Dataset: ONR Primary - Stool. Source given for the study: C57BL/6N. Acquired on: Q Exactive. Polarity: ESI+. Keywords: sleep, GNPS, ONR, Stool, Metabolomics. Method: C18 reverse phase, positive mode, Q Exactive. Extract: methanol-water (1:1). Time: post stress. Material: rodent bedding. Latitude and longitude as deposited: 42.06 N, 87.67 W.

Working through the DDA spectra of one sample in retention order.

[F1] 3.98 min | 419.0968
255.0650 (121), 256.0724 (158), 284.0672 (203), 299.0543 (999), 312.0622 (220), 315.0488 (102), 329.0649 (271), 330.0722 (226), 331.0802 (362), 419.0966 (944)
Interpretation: The ion is C20H19O10+. Estimated probability 0.95.
Peaks:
- 419.0966 C20H19O10+ precursor
- 331.0802 C17H15O7+ (loss of C3H4O3)
- 330.0722 C17H14O7+•
- 329.0649 C17H13O7+ (loss of C3H6O3)
- 315.0488 C16H11O7+ (loss of C4H8O3)
- 312.0622 C17H12O6+•
- 299.0543 C16H11O6+ (loss of C4H8O4)
- 284.0672 C16H12O5+•
- 256.0724 C15H12O4+•
- 255.0650 C15H11O4+ (loss of C5H8O6)

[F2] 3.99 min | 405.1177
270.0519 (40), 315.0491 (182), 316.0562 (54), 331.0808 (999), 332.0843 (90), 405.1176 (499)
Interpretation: Likely formula C20H20O9 ([M+H]+, ion C20H21O9+). Estimated probability 0.91.
Peaks:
- 405.1176 C20H21O9+ precursor
- 331.0808 C17H15O7+ (loss of C3H6O2)
- 315.0491 C16H11O7+ (loss of C4H10O2)

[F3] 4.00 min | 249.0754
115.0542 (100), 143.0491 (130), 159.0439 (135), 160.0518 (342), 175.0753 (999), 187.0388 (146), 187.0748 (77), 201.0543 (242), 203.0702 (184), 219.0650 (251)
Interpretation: The ion is C13H13O5+. Estimated probability 0.99.
Peaks:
- 219.0650 C12H11O4+ (loss of CH2O)
- 203.0702 C12H11O3+ (loss of CH2O2)
- 201.0543 C12H9O3+ (loss of CH4O2)
- 187.0748 C12H11O2+ (loss of CH2O3)
- 187.0388 C11H7O3+ (loss of C2H6O2)
- 175.0753 C11H11O2+ (loss of C2H2O3)
- 160.0518 C10H8O2+•
- 159.0439 C10H7O2+ (loss of C3H6O3)
- 143.0491 C10H7O+ (loss of C3H6O4)
- 115.0542 C9H7+ (loss of C4H6O5)

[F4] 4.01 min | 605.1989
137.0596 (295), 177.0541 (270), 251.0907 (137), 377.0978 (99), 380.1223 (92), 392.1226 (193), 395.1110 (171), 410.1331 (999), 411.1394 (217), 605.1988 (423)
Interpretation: Likely formula C31H34O11 ([M+Na]+, ion C31H34NaO11+). Estimated probability 0.99.
Peaks:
- 605.1988 C31H34NaO11+ precursor
- 410.1331 C21H23NaO7+•
- 392.1226 C21H21NaO6+•
- 251.0907 C13H15O5+
- 177.0541 C10H9O3+
- 137.0596 C8H9O2+

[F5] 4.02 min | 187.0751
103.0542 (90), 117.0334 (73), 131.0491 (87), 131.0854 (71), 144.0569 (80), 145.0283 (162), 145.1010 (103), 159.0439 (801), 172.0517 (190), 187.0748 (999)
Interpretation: The ion is C12H11O2+. Estimated probability 0.99.
Peaks:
- 187.0748 C12H11O2+ precursor
- 172.0517 C11H8O2+•
- 159.0439 C10H7O2+ (loss of C2H4)
- 145.0283 C9H5O2+ (loss of C3H6)
- 131.0854 C10H11+ (loss of C2O2)
- 131.0491 C9H7O+ (loss of C3H4O)
- 117.0334 C8H5O+ (loss of C4H6O)
- 103.0542 C8H7+ (loss of C4H4O2)

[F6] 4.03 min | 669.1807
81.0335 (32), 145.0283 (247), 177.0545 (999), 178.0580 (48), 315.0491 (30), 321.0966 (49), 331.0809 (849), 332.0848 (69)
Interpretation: The ion is C33H33O15+. Estimated probability 1.00.
Peaks:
- 331.0809 C17H15O7+
- 321.0966 C16H17O7+
- 177.0545 C10H9O3+
- 145.0283 C9H5O2+

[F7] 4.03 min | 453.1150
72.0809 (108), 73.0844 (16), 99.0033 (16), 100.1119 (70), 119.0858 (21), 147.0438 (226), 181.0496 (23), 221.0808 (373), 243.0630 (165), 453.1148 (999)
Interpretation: Likely formula C22H22O9 ([M+Na]+, ion C22H22NaO9+). Estimated probability 0.94.
Peaks:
- 453.1148 C22H22NaO9+ precursor
- 243.0630 C12H12NaO4+
- 221.0808 C12H13O4+
- 181.0496 C9H9O4+
- 147.0438 C9H7O2+
- 119.0858 C9H11+

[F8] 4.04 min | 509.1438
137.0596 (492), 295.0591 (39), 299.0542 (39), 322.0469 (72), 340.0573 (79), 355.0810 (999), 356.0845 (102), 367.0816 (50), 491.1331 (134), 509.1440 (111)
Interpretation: The ion is C27H25O10+. Estimated probability 0.98.
Peaks:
- 509.1440 C27H25O10+ precursor
- 491.1331 C27H23O9+ (loss of H2O)
- 367.0816 C20H15O7+ (loss of C7H10O3)
- 355.0810 C19H15O7+ (loss of C8H10O3)
- 137.0596 C8H9O2+

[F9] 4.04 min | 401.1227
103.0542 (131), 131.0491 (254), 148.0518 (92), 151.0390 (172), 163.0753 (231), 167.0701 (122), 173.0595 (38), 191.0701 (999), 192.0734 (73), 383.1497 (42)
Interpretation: Likely formula C21H20O8 ([M+H]+, ion C21H21O8+). Estimated probability 0.86.
Peaks:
- 191.0701 C11H11O3+
- 167.0701 C9H11O3+
- 163.0753 C10H11O2+
- 151.0390 C8H7O3+
- 131.0491 C9H7O+
- 103.0542 C8H7+

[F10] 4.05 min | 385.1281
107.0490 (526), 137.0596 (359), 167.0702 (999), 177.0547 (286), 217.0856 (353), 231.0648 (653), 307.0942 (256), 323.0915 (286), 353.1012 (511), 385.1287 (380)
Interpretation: Ion formula probably C21H21O7+. Estimated probability 0.70.
Peaks:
- 385.1287 C21H21O7+ precursor
- 353.1012 C20H17O6+ (loss of CH4O)
- 323.0915 C19H15O5+ (loss of C2H6O2)
- 231.0648 C13H11O4+ (loss of C8H10O3)
- 217.0856 C13H13O3+ (loss of C8H8O4)
- 177.0547 C10H9O3+
- 167.0702 C9H11O3+
- 137.0596 C8H9O2+
- 107.0490 C7H7O+

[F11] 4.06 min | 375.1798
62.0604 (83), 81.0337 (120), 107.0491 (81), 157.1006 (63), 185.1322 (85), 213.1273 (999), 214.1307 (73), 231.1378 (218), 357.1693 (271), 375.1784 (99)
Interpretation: The ion is C21H27O6+. Estimated probability 0.99.
Peaks:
- 375.1784 C21H27O6+ precursor
- 357.1693 C21H25O5+ (loss of H2O)
- 231.1378 C15H19O2+ (loss of C6H8O4)
- 213.1273 C15H17O+ (loss of C6H10O5)
- 185.1322 C14H17+ (loss of C7H10O6)
- 157.1006 C12H13+
- 107.0491 C7H7O+
- 81.0337 C5H5O+

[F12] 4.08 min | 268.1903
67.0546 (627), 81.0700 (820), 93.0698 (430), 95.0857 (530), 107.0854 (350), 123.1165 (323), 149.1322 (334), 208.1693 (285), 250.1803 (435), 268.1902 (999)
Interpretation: The ion is C15H26NO3+. Estimated probability 0.99.
Peaks:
- 268.1902 C15H26NO3+ precursor
- 250.1803 C15H24NO2+ (loss of H2O)
- 208.1693 C13H22NO+ (loss of C2H4O2)
- 149.1322 C11H17+ (loss of C4H9NO3)
- 123.1165 C9H15+ (loss of C6H11NO3)
- 107.0854 C8H11+ (loss of C7H15NO3)
- 95.0857 C7H11+ (loss of C8H15NO3)
- 93.0698 C7H9+ (loss of C8H17NO3)
- 81.0700 C6H9+ (loss of C9H17NO3)
- 67.0546 C5H7+

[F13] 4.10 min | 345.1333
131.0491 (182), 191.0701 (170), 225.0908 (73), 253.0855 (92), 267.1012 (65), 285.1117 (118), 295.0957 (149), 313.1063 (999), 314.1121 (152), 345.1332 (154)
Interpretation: The ion is C19H21O6+. Estimated probability 0.99.
Peaks:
- 345.1332 C19H21O6+ precursor
- 313.1063 C18H17O5+ (loss of CH4O)
- 295.0957 C18H15O4+ (loss of CH6O2)
- 285.1117 C17H17O4+ (loss of C2H4O2)
- 267.1012 C17H15O3+ (loss of C2H6O3)
- 253.0855 C16H13O3+ (loss of C3H8O3)
- 225.0908 C15H13O2+ (loss of C4H8O4)
- 191.0701 C11H11O3+ (loss of C8H10O3)
- 131.0491 C9H7O+

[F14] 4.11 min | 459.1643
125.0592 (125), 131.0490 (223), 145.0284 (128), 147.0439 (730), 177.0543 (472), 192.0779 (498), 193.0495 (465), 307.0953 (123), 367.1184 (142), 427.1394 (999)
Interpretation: The ion is C24H27O9+. Estimated probability 0.96.
Peaks:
- 427.1394 C23H23O8+ (loss of CH4O)
- 367.1184 C21H19O6+ (loss of C3H8O3)
- 307.0953 C19H15O4+ (loss of C5H12O5)
- 193.0495 C10H9O4+
- 192.0779 C11H12O3+•
- 177.0543 C10H9O3+
- 147.0439 C9H7O2+
- 145.0284 C9H5O2+
- 131.0490 C9H7O+
- 125.0592 C7H9O2+

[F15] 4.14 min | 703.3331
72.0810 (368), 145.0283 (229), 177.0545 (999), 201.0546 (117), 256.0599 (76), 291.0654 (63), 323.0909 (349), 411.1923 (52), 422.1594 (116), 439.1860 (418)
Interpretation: Likely formula C38H46N4O9 ([M+H]+, ion C38H47N4O9+). Estimated probability 0.94.
Peaks:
- 439.1860 C24H27N2O6+
- 422.1594 C24H24NO6+
- 411.1923 C23H27N2O5+
- 323.0909 C19H15O5+
- 256.0599 C14H10NO4+
- 201.0546 C12H9O3+
- 177.0545 C10H9O3+
- 145.0283 C9H5O2+
- 72.0810 C4H10N+

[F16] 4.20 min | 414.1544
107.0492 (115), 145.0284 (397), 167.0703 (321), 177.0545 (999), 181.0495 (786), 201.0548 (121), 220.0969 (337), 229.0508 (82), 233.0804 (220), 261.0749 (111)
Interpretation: Ion formula probably C22H24NO7+. Estimated probability 0.59.
Peaks:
- 261.0749 C14H13O5+ (loss of C8H11NO2)
- 233.0804 C13H13O4+ (loss of C9H11NO3)
- 220.0969 C12H14NO3+ (loss of C10H10O4)
- 201.0548 C12H9O3+
- 181.0495 C9H9O4+
- 177.0545 C10H9O3+
- 167.0703 C9H11O3+
- 145.0284 C9H5O2+
- 107.0492 C7H7O+

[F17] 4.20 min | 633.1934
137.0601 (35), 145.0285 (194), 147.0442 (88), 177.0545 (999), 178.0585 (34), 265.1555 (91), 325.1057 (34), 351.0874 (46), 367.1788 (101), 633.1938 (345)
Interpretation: Unassigned.

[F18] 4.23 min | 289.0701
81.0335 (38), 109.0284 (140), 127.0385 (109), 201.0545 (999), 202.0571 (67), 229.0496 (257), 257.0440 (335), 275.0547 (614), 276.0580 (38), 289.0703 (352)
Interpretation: Likely formula C15H12O6 ([M+H]+, ion C15H13O6+). Estimated probability 0.92.
Peaks:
- 289.0703 C15H13O6+ precursor
- 275.0547 C14H11O6+ (loss of CH2)
- 257.0440 C14H9O5+ (loss of CH4O)
- 229.0496 C13H9O4+ (loss of C2H4O2)
- 201.0545 C12H9O3+ (loss of C3H4O3)
- 127.0385 C6H7O3+ (loss of C9H6O3)
- 109.0284 C6H5O2+ (loss of C9H8O4)

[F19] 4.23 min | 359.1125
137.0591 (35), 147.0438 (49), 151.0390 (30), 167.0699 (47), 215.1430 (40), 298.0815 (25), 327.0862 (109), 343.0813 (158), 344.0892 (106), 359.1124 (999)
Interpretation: Likely formula C19H18O7 ([M+H]+, ion C19H19O7+). Estimated probability 0.97.
Candidates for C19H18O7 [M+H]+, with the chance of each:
- COc1cc(OC)c2c(=O)c(O)c(-c3ccc(OC)c(OC)c3)oc2c1, p=27%
- other, p=73%
Peaks:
- 359.1124 C19H19O7+ precursor
- 344.0892 C18H16O7+•
- 343.0813 C18H15O7+ (loss of CH4)
- 327.0862 C18H15O6+ (loss of CH4O)
- 167.0699 C9H11O3+ (loss of C10H8O4)
- 151.0390 C8H7O3+
- 147.0438 C9H7O2+
- 137.0591 C8H9O2+

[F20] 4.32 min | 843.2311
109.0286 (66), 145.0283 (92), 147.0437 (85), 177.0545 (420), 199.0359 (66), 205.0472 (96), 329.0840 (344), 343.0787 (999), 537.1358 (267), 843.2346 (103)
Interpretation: [M+Na]+ of C38H44O20: Smiglaside C (Not validated), COc1cc(C=CC(=O)OCC2OC(CO)(OC3OC(COC(C)=O)C(OC(C)=O)C(O)C3OC(C)=O)C(OC(=O)C=Cc3ccc(O)c(OC)c3)C2O)ccc1O, or an isomer much like it. Estimated probability 0.93.
Candidates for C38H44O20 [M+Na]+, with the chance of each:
- Smiglaside C (Not validated), COc1cc(C=CC(=O)OCC2OC(CO)(OC3OC(COC(C)=O)C(OC(C)=O)C(O)C3OC(C)=O)C(OC(=O)C=Cc3ccc(O)c(OC)c3)C2O)ccc1O, p=41%
- COc1cc(C=CC(=O)OCC2OC(COC(C)=O)(OC3OC(COC(C)=O)C(O)C(O)C3OC(C)=O)C(OC(=O)C=Cc3ccc(O)c(OC)c3)C2O)ccc1O, p=4%
- other, p=55%
Peaks:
- 843.2346 C38H44NaO20+ precursor
- 537.1358 C26H26NaO11+
- 343.0787 C16H16NaO7+
- 329.0840 C12H18NaO9+
- 205.0472 C9H10NaO4+
- 199.0359 C10H8NaO3+
- 177.0545 C10H9O3+
- 147.0437 C9H7O2+
- 145.0283 C9H5O2+
- 109.0286 C6H5O2+

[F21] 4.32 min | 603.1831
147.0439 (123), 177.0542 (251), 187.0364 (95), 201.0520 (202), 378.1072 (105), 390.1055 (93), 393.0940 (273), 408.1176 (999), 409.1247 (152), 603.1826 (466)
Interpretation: Likely formula C31H32O11 ([M+Na]+, ion C31H32NaO11+). Estimated probability 0.97.
Candidates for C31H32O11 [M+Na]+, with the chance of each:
- COc1cc(C(=O)C(CO)Oc2c(OC)cc(C3Oc4c(OC)cc(C=CC=O)cc4C3CO)cc2OC)ccc1O (in silico), p=16%
- other, p=84%
Peaks:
- 603.1826 C31H32NaO11+ precursor
- 409.1247 C21H22NaO7+ (loss of C10H10O4)
- 408.1176 C21H21NaO7+•
- 393.0940 C20H18NaO7+
- 378.1072 C20H19NaO6+•
- 201.0520 C10H10NaO3+
- 187.0364 C9H8NaO3+
- 177.0542 C10H9O3+
- 147.0439 C9H7O2+

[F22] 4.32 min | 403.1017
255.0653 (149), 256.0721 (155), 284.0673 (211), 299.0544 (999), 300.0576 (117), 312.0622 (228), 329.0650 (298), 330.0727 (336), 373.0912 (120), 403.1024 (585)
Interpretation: Likely formula C20H18O9 ([M+H]+, ion C20H19O9+). Class: Flavonoids. Estimated probability 0.97.
Peaks:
- 403.1024 C20H19O9+ precursor
- 373.0912 C19H17O8+ (loss of CH2O)
- 330.0727 C17H14O7+•
- 329.0650 C17H13O7+ (loss of C3H6O2)
- 312.0622 C17H12O6+•
- 299.0544 C16H11O6+ (loss of C4H8O3)
- 284.0673 C16H12O5+•
- 256.0721 C15H12O4+•
- 255.0653 C15H11O4+ (loss of C5H8O5)

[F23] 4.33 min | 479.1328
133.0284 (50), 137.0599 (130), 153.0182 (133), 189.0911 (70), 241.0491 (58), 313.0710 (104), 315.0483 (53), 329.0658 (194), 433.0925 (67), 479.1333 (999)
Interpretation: Likely formula C26H22O9 ([M+H]+, ion C26H23O9+). Estimated probability 0.90.
Peaks:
- 479.1333 C26H23O9+ precursor
- 433.0925 C24H17O8+ (loss of C2H6O)
- 329.0658 C17H13O7+ (loss of C9H10O2)
- 313.0710 C17H13O6+ (loss of C9H10O3)
- 241.0491 C14H9O4+
- 189.0911 C12H13O2+
- 153.0182 C7H5O4+
- 137.0599 C8H9O2+
- 133.0284 C8H5O2+

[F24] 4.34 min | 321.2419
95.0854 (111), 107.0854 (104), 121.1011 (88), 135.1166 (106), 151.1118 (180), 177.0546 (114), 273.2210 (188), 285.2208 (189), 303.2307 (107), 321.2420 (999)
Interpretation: The ion is C20H33O3+. Estimated probability 1.00.
Candidates, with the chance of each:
- C=C1CCC(=O)C2C1(C)CCC1CC(C)(C(O)CO)CCC12C as [M+H]+, p=7%
- CC12CCC3C(CCC4C(C)(CO)C(O)CCC34C)(CC1=O)C2 as [M+H]+, p=5%
- aphidicolin, CC1(CO)C(O)CCC2(C)C1CCC1CC3CC12CCC3(O)CO as [M+H-H2O]+, p=3%
- other, p=85%
Peaks:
- 321.2420 C20H33O3+ precursor
- 303.2307 C20H31O2+ (loss of H2O)
- 285.2208 C20H29O+ (loss of 2 H2O)
- 273.2210 C19H29O+ (loss of CH4O2)
- 151.1118 C10H15O+ (loss of C10H18O2)
- 135.1166 C10H15+ (loss of C10H18O3)
- 121.1011 C9H13+
- 107.0854 C8H11+
- 95.0854 C7H11+

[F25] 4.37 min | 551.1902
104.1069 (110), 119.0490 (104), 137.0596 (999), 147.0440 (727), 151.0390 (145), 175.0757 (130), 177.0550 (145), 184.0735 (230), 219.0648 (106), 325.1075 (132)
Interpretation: Likely formula C30H30O10 ([M+H]+, ion C30H31O10+). Estimated probability 0.94.
Peaks:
- 325.1075 C19H17O5+
- 219.0648 C12H11O4+
- 184.0735 C9H12O4+•
- 177.0550 C10H9O3+
- 175.0757 C11H11O2+
- 151.0390 C8H7O3+
- 147.0440 C9H7O2+
- 137.0596 C8H9O2+
- 119.0490 C8H7O+

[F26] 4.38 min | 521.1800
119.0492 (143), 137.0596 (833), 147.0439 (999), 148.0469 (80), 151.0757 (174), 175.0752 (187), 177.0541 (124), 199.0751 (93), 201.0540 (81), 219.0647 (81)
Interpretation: Likely formula C29H28O9 ([M+H]+, ion C29H29O9+). Estimated probability 0.95.
Peaks:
- 219.0647 C12H11O4+
- 201.0540 C12H9O3+
- 199.0751 C13H11O2+
- 177.0541 C10H9O3+
- 175.0752 C11H11O2+
- 151.0757 C9H11O2+
- 147.0439 C9H7O2+
- 137.0596 C8H9O2+
- 119.0492 C8H7O+

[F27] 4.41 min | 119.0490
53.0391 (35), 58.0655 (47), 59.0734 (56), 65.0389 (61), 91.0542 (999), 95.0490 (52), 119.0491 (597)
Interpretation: The ion is C8H7O+. Estimated probability 0.99.
Peaks:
- 119.0491 C8H7O+ precursor
- 91.0542 C7H7+ (loss of CO)
- 65.0389 C5H5+ (loss of C3H2O)

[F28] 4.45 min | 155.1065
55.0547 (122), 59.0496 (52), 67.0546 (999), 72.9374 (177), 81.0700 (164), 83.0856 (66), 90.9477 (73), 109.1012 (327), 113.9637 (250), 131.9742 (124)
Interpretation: The ion is C9H15O2+. Estimated probability 1.00.
Peaks:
- 109.1012 C8H13+ (loss of CH2O2)
- 83.0856 C6H11+ (loss of C3H4O2)
- 81.0700 C6H9+ (loss of C3H6O2)
- 67.0546 C5H7+ (loss of C4H8O2)
- 59.0496 C3H7O+ (loss of C6H8O)
- 55.0547 C4H7+ (loss of C5H8O2)

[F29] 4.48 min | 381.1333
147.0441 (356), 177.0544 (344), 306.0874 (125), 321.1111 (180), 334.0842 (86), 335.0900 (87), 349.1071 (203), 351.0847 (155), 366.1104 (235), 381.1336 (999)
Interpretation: The ion is C22H21O6+. Estimated probability 0.96.
Peaks:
- 381.1336 C22H21O6+ precursor
- 366.1104 C21H18O6+•
- 349.1071 C21H17O5+ (loss of CH4O)
- 335.0900 C20H15O5+ (loss of C2H6O)
- 334.0842 C20H14O5+•
- 321.1111 C20H17O4+ (loss of C2H4O2)
- 306.0874 C19H14O4+•
- 177.0544 C10H9O3+
- 147.0441 C9H7O2+

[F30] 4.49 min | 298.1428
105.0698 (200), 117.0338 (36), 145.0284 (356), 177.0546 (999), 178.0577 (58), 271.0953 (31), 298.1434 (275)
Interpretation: The ion is C18H20NO3+. Estimated probability 1.00.
Peaks:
- 298.1434 C18H20NO3+ precursor
- 177.0546 C10H9O3+ (loss of C8H11N)
- 145.0284 C9H5O2+ (loss of C9H15NO)
- 105.0698 C8H9+ (loss of C10H11NO3)

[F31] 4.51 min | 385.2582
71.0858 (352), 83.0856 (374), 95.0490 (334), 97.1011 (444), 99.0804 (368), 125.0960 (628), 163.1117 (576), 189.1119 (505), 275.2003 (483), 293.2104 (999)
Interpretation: The ion is C21H37O6+. Estimated probability 0.98.
Peaks:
- 293.2104 C18H29O3+ (loss of C3H8O3)
- 275.2003 C18H27O2+ (loss of C3H10O4)
- 189.1119 C9H17O4+ (loss of C12H20O2)
- 163.1117 C11H15O+
- 125.0960 C8H13O+
- 99.0804 C6H11O+
- 97.1011 C7H13+
- 95.0490 C6H7O+
- 83.0856 C6H11+
- 71.0858 C5H11+

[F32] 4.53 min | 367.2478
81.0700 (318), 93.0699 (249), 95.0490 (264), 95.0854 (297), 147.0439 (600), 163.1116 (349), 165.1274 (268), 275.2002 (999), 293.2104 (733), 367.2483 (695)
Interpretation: The ion is C21H35O5+. Estimated probability 0.99.
Peaks:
- 367.2483 C21H35O5+ precursor
- 293.2104 C18H29O3+ (loss of C3H6O2)
- 275.2002 C18H27O2+ (loss of C3H8O3)
- 165.1274 C11H17O+
- 163.1116 C11H15O+
- 147.0439 C9H7O2+
- 95.0854 C7H11+
- 95.0490 C6H7O+
- 93.0699 C7H9+
- 81.0700 C6H9+

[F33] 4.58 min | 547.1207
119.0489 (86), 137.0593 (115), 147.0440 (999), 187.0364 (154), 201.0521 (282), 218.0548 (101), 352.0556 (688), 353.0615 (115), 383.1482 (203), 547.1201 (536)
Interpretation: Likely formula C27H24O11 ([M+Na]+, ion C27H24NaO11+). Estimated probability 0.94.
Peaks:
- 547.1201 C27H24NaO11+ precursor
- 352.0556 C17H13NaO7+•
- 218.0548 C10H11NaO4+•
- 201.0521 C10H10NaO3+
- 187.0364 C9H8NaO3+
- 147.0440 C9H7O2+
- 137.0593 C8H9O2+
- 119.0489 C8H7O+

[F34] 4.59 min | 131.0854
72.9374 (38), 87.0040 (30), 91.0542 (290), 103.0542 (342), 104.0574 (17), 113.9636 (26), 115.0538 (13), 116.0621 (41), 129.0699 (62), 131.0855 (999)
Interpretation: The ion is C10H11+. Estimated probability 0.94.
Peaks:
- 131.0855 C10H11+ precursor
- 116.0621 C9H8+•
- 103.0542 C8H7+ (loss of C2H4)
- 91.0542 C7H7+ (loss of C3H4)

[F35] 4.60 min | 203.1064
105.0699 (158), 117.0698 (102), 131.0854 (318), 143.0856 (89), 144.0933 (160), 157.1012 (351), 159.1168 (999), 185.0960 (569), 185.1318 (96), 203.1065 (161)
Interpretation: The ion is C13H15O2+. Estimated probability 1.00.
Peaks:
- 203.1065 C13H15O2+ precursor
- 185.0960 C13H13O+ (loss of H2O)
- 159.1168 C12H15+ (loss of CO2)
- 157.1012 C12H13+ (loss of CH2O2)
- 144.0933 C11H12+•
- 143.0856 C11H11+ (loss of C2H4O2)
- 131.0854 C10H11+ (loss of C3H4O2)
- 117.0698 C9H9+ (loss of C4H6O2)
- 105.0699 C8H9+ (loss of C5H6O2)

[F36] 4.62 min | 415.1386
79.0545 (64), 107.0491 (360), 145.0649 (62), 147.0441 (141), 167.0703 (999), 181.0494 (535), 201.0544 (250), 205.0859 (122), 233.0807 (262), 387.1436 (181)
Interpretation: The ion is C22H23O8+. Estimated probability 0.99.
Candidates, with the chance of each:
- COc1cc(C=C(C=O)C(C=O)=Cc2cc(OC)c(O)c(OC)c2)cc(OC)c1O as [M+H]+, p=19%
- C=C(C(=O)c1cc(OC)c(O)c(OC)c1)C(CO)C(=O)c1cc(OC)c(O)c(OC)c1 as [M+H-H2O]+, p=7%
- COc1cc(C2OC(=O)C3C(c4cc(OC)c(O)c(OC)c4)OCC23)cc(OC)c1O as [M+H-H2O]+ (in silico), p=4%
- other, p=70%
Peaks:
- 387.1436 C21H23O7+ (loss of CO)
- 233.0807 C13H13O4+ (loss of C9H10O4)
- 205.0859 C12H13O3+
- 201.0544 C12H9O3+
- 181.0494 C9H9O4+
- 167.0703 C9H11O3+
- 147.0441 C9H7O2+
- 145.0649 C10H9O+
- 107.0491 C7H7O+
- 79.0545 C6H7+

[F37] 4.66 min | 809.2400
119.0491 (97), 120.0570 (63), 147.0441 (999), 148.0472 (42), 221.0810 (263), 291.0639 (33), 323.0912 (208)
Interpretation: No confident match or formula.

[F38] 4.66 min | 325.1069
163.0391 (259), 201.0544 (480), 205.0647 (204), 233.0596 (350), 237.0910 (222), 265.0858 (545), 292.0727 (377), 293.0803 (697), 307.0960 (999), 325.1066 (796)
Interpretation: The ion is C19H17O5+. Estimated probability 1.00.
Peaks:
- 325.1066 C19H17O5+ precursor
- 307.0960 C19H15O4+ (loss of H2O)
- 293.0803 C18H13O4+ (loss of CH4O)
- 292.0727 C18H12O4+•
- 265.0858 C17H13O3+ (loss of C2H4O2)
- 237.0910 C16H13O2+ (loss of C3H4O3)
- 233.0596 C16H9O2+ (loss of C3H8O3)
- 205.0647 C15H9O+ (loss of C4H8O4)
- 201.0544 C12H9O3+ (loss of C7H8O2)
- 163.0391 C9H7O3+ (loss of C10H10O2)
